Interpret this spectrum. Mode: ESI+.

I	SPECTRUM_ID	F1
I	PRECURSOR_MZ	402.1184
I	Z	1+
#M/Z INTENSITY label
150.9647 0.02
168.1529 0.02
203.0856 0.12 C16H11+
238.9666 0.02
385.0916 1.00 C20H17O8+ (NH3 lost)
386.0952 0.04
402.1183 0.45 C20H20NO8+ (precursor)
END
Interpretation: Ion formula probably C20H20NO8+. Estimated probability 0.77. Elutes at 2.4 min. Energy setting: 21.

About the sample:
Organism: Homo sapiens; human cytomegalovirus
Acquired on: Thermo Orbitrap Exploris 240
Sample: material: cultured primary fibroblast cells; strain: primary human foreskin fibroblasts (HFF); time: 72 hours post infection; method: positive mode, reversed phase C18; treatment: HCMV infection with vehicle (water); chromatography: Reversed phase; Phenomenex Kinetex C18 (100 x 2.1mm,2.6um)
Study: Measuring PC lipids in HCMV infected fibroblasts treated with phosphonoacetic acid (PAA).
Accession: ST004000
